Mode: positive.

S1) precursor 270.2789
57.070 183 C4H9+; 71.086 170 C5H11+; 81.070 47 C6H9+; 102.091 33 C5H12NO+;
105.900 36; 109.101 70 C8H13+; 121.101 38 C9H13+; 124.087 34;
135.003 122; 158.154 210 C9H20NO+; 184.889 129; 231.124 39;
254.247 30; 270.279 999 precursor
Interpretation: C17H36NO+; most likely C17H35NO as [M+H]+. No structure assigned. Confidence 0.93. Eluted at 399 s.
Possible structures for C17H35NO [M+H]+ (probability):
  N-octylnonanamide, CCCCCCCCNC(=O)CCCCCCCC (0.14)
  N,N-bis(2-ethylhexyl)formamide, CCCCC(CC)CN(C=O)CC(CC)CCCC (0.12)
  N,N-dioctylformamide, CCCCCCCCN(C=O)CCCCCCCC (0.04)
  7-methyl-N-octyloctanamide, CCCCCCCCNC(=O)CCCCCC(C)C (0.04)
  other (0.66)

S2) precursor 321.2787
67.055 603 C5H7+; 69.070 571 C5H9+; 79.054 518 C6H7+; 81.070 976 C6H9+;
83.086 509 C6H11+; 93.070 517 C7H9+; 95.086 999 C7H11+; 97.101 383 C7H13+;
107.086 424 C8H11+; 109.101 525 C8H13+; 121.101 673 C9H13+; 135.117 387 C10H15+;
184.889 864; 303.268 514 C21H35O+
Interpretation: Ion formula C21H37O2+; adduct and structure open. Confidence 1.00. Eluted at 401 s.

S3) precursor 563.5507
57.070 156 C4H9+; 69.070 266 C5H9+; 81.070 178 C6H9+; 83.086 263 C6H11+;
95.086 207 C7H11+; 97.101 252 C7H13+; 109.101 105 C8H13+; 111.117 125 C8H15+;
135.117 180 C10H15+; 149.133 130 C11H17+; 247.242 272 C18H31+; 265.253 286 C18H33O+;
282.279 999 C18H36NO+; 283.282 163
Interpretation: Ion formula C36H71N2O2+; adduct and structure open. Likely class: Fatty Acyls. Confidence 1.00. Eluted at 396 s.

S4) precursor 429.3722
57.070 84 C4H9+; 69.070 88 C5H9+; 71.086 68 C5H11+; 81.070 122 C6H9+;
95.086 122 C7H11+; 109.101 78 C8H13+; 163.112 80 C11H15O+; 164.083 394 C10H12O2+•;
165.091 999 C10H13O2+; 166.094 62; 175.112 72 C12H15O+; 177.091 62 C11H13O2+;
205.123 131 C13H17O2+; 429.373 532 precursor
Interpretation: C29H49O2+; most likely C29H48O2 as [M+H]+. No structure assigned. Likely class: Prenol lipids. Confidence 0.75. Eluted at 465 s.
Possible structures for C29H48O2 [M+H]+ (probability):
  CC(=CCCC(C)CCCC1(C)CCc2c(C)c(O)c(C)c(C)c2O1)CCCC(C)C (0.36)
  Cc1c(C)c2c(c(C)c1O)CCC(C)(CCCC(C)CCCC(C)CCC1CC1C)O2 (0.04)
  other (0.60)

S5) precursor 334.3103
67.055 459 C5H7+; 69.070 330 C5H9+; 81.070 999 C6H9+; 90.977 367;
93.070 184 C7H9+; 95.086 899 C7H11+; 97.065 279 C6H9O+; 109.101 631 C8H13+;
115.075 180; 121.101 282 C9H13+; 123.117 341 C9H15+; 135.117 295 C10H15+;
317.284 518 C22H37O+; 334.311 212 precursor
Interpretation: Ion formula C22H40NO+; adduct and structure open. Confidence 1.00. Eluted at 414 s.

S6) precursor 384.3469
57.070 244 C4H9+; 69.070 261 C5H9+; 71.086 191 C5H11+; 81.070 333 C6H9+;
83.086 391 C6H11+; 95.086 395 C7H11+; 97.065 880 C6H9O+; 97.101 297 C7H13+;
109.065 999 C7H9O+; 109.101 194 C8H13+; 111.117 190 C8H15+; 123.081 194 C8H11O+;
321.315 177 C22H41O+; 338.342 455 C22H44NO+
Interpretation: C23H46NO3+; most likely C23H45NO3 as [M+H]+. No structure assigned. Confidence 0.98. Eluted at 422 s.
Possible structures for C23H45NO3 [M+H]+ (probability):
  23-amino-23-oxotricosanoic acid, NC(=O)CCCCCCCCCCCCCCCCCCCCCC(=O)O (0.10)
  other (0.90)

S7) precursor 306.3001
57.070 791 C4H9+; 58.074 50; 71.086 774 C5H11+; 72.089 43;
85.101 478 C6H13+; 86.105 44; 89.060 702; 90.977 286;
99.117 52 C7H15+; 107.070 999 C4H11O3+; 108.074 42; 289.274 108 C17H37O3+
Interpretation: C17H40NO3+; most likely C17H36O3 as [M+NH4]+. No structure assigned. Likely class: Organooxygen compounds. Confidence 0.98. Eluted at 377 s.
Possible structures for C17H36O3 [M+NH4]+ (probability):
  2-(2-tridecoxyethoxy)ethanol, CCCCCCCCCCCCCOCCOCCO (0.17)
  other (0.83)

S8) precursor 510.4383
57.070 335 C4H9+; 71.086 541 C5H11+; 85.101 519 C6H13+; 89.060 999;
90.977 249; 109.102 89 C8H13+; 133.086 613; 142.027 198;
158.964 145; 177.112 167; 226.951 86; 256.263 490 C16H34NO+;
283.175 264 C12H27O7+; 306.894 148
Interpretation: Ion formula C27H60NO7+; adduct and structure open. Likely class: Organooxygen compounds. Confidence 0.99. Eluted at 388 s.

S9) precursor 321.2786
55.055 290 C4H7+; 67.055 831 C5H7+; 69.070 457 C5H9+; 79.054 328 C6H7+;
81.070 999 C6H9+; 83.086 259 C6H11+; 87.044 515 C4H7O2+; 93.070 436 C7H9+;
95.085 868 C7H11+; 107.086 266 C8H11+; 109.101 382 C8H13+; 113.060 437 C6H9O2+;
121.101 339 C9H13+; 321.279 454 precursor
Interpretation: Ion formula C21H37O2+; adduct and structure open. Confidence 1.00. Eluted at 373 s.

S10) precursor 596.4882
62.060 59 C2H8NO+; 81.070 198 C6H9+; 84.081 79 C5H10N+; 91.888 74;
95.085 71 C7H11+; 102.091 514 C5H12NO+; 123.117 402 C9H15+; 129.055 98 C6H9O3+;
311.294 639 C20H39O2+; 312.298 136; 368.352 999 C23H46NO2+; 369.355 219;
394.367 73; 596.487 94 precursor
Interpretation: Ion formula C35H66NO6+; adduct and structure open. Confidence 0.92. Eluted at 393 s.

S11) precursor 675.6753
57.070 174 C4H9+; 69.070 380 C5H9+; 71.086 163 C5H11+; 81.070 281 C6H9+;
83.086 369 C6H11+; 95.085 209 C7H11+; 97.101 421 C7H13+; 109.101 197 C8H13+;
111.117 228 C8H15+; 135.117 227 C10H15+; 303.304 246 C22H39+; 321.315 300 C22H41O+;
338.342 999 C22H44NO+; 339.345 283
Interpretation: Ion formula C44H87N2O2+; adduct and structure open. Likely class: Fatty Acyls. Confidence 0.99. Eluted at 456 s.

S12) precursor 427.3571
57.070 75 C4H9+; 69.070 250 C5H9+; 81.070 79 C6H9+; 83.086 120 C6H11+;
95.086 80 C7H11+; 97.101 91 C7H13+; 109.101 82 C8H13+; 111.117 59 C8H15+;
149.096 86 C10H13O+; 165.091 999 C10H13O2+; 166.094 102; 177.091 68 C11H13O2+;
191.107 70 C12H15O2+; 205.122 143 C13H17O2+
Interpretation: Ion formula C29H47O2+; adduct and structure open. Confidence 0.99. Eluted at 409 s.

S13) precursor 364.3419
57.070 714 C4H9+; 71.086 913 C5H11+; 85.101 610 C6H13+; 87.044 77 C4H7O2+;
89.060 570; 90.977 80; 103.039 131 C4H7O3+; 107.070 94 C4H11O3+;
119.071 85 C5H11O3+; 133.086 197; 147.065 112; 151.097 999 C6H15O4+;
152.100 81; 347.315 258 C20H43O4+
Interpretation: C20H46NO4+; most likely C20H42O4 as [M+NH4]+. No structure assigned. Likely class: Organooxygen compounds. Confidence 0.99. Eluted at 374 s.
Possible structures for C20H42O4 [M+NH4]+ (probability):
  2-[2-(2-tetradecoxyethoxy)ethoxy]ethanol, CCCCCCCCCCCCCCOCCOCCOCCO (0.44)
  other (0.56)

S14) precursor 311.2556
67.054 56 C5H7+; 69.070 194 C5H9+; 81.070 92 C6H9+; 83.086 141 C6H11+;
90.977 183; 91.889 51; 95.085 157 C7H11+; 97.101 64 C7H13+;
106.951 58; 107.967 57; 109.101 149 C8H13+; 123.042 56;
184.889 172; 311.255 999 precursor
Interpretation: C17H36NaO3+; most likely C17H36O3 as [M+Na]+. No structure assigned. This ion alone may not settle the call. Confidence 0.90. Eluted at 388 s.

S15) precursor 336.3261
55.055 299 C4H7+; 57.070 298 C4H9+; 67.055 372 C5H7+; 69.070 620 C5H9+;
81.070 919 C6H9+; 83.086 742 C6H11+; 95.085 999 C7H11+; 97.101 594 C7H13+;
109.101 700 C8H13+; 121.101 335 C9H13+; 123.117 394 C9H15+; 301.289 342 C22H37+;
319.299 847 C22H39O+; 336.326 357 precursor
Interpretation: C22H42NO+; most likely C22H41NO as [M+H]+. No structure assigned. Confidence 0.92. Eluted at 432 s.

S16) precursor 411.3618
57.070 43 C4H9+; 67.054 32 C5H7+; 69.070 37 C5H9+; 71.086 38 C5H11+;
81.070 359 C6H9+; 83.086 33 C6H11+; 95.085 99 C7H11+; 107.049 57 C7H7O+;
107.085 48 C8H11+; 109.101 59 C8H13+; 135.117 34 C10H15+; 157.101 57 C12H13+;
163.148 33 C12H19+; 411.362 999 precursor
Interpretation: C29H47O+; most likely C29H46O as [M+H]+. No structure assigned. Likely class: Steroids and steroid derivatives. Confidence 0.84. Eluted at 463 s.
Possible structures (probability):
  Stigmasta-3,5-dien-7-one, CCC(CCC(C)C1CCC2C3C(=O)C=C4C=CCCC4(C)C3CCC12C)C(C)C as [M+H]+ (0.44)
  CCC(CCC(C)C1CCC2C3=CC=C4CC(O)C=CC4(C)C3CCC21C)C(C)C as [M+H]+ (0.06)
  CCC(CCC(C)C1CCC2C3C(=O)C=C4CC(O)CCC4(C)C3CCC12C)C(C)C as [M+H-H2O]+ (0.05)
  CCC(CCC(C)C1CCC2C3CC(=O)C4=CC=CCC4(C)C3CCC12C)C(C)C as [M+H]+ (0.04)
  other (0.41)

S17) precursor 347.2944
61.029 193 C2H5O2+; 67.055 457 C5H7+; 71.049 360 C4H7O+; 79.054 211 C6H7+;
81.034 184 C5H5O+; 81.070 349 C6H9+; 89.060 408; 93.070 223 C7H9+;
95.049 999 C6H7O+; 95.086 240 C7H11+; 121.101 158 C9H13+; 135.117 155 C10H15+;
141.091 551 C8H13O2+; 151.097 202
Interpretation: Best ion formula, uncertain: C23H39O2+. Confidence 0.81. Eluted at 400 s.

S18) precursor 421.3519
57.070 355 C4H9+; 71.086 320 C5H11+; 85.101 187 C6H13+; 89.060 999;
90.063 41; 133.086 539; 151.097 47 C6H15O4+; 177.112 73;
195.123 125 C8H19O5+; 239.149 170 C10H23O6+; 377.326 55 C21H45O5+
Interpretation: C23H49O6+; most likely C23H48O6 as [M+H]+. No structure assigned. Likely class: Organooxygen compounds. Confidence 0.99. Eluted at 371 s.
Possible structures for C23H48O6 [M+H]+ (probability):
  2-[2-[2-[2-(2-tridecoxyethoxy)ethoxy]ethoxy]ethoxy]ethanol, CCCCCCCCCCCCCOCCOCCOCCOCCOCCO (0.48)
  other (0.52)

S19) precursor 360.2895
55.055 53 C4H7+; 67.054 66 C5H7+; 69.070 92 C5H9+; 80.050 89 C5H6N+;
81.070 68 C6H9+; 83.086 44 C6H11+; 94.065 50 C6H8N+; 95.085 68 C7H11+;
110.060 59 C6H8NO+; 138.055 999 C7H8NO2+; 139.059 81; 152.071 49 C8H10NO2+;
178.086 54 C10H12NO2+; 360.289 462 precursor
Interpretation: Ion formula C23H38NO2+; adduct and structure open. Confidence 0.99. Eluted at 420 s.

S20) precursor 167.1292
59.061 92 C2H7N2+; 70.065 46 C4H8N+; 85.076 41 C4H9N2+; 109.076 101 C6H9N2+;
111.092 100 C6H11N2+; 122.071 46 C6H8N3+; 124.087 209 C6H10N3+; 125.082 999 C5H9N4+;
126.086 61; 126.103 57 C6H12N3+; 150.103 98 C8H12N3+; 167.129 121 precursor
Interpretation: Ion formula C8H15N4+; adduct and structure open. Confidence 1.00. Eluted at 436 s.

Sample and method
Organism: Homo sapiens
Acquired on: Q Exactive
Preparation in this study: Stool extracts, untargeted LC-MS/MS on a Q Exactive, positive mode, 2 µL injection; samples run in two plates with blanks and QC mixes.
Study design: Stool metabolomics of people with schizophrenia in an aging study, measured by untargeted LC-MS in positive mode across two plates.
Clinical group: schizophrenia
Method: positive mode, Q Exactive
Material: stool
Project: Schizophrenia and aging study
Accession: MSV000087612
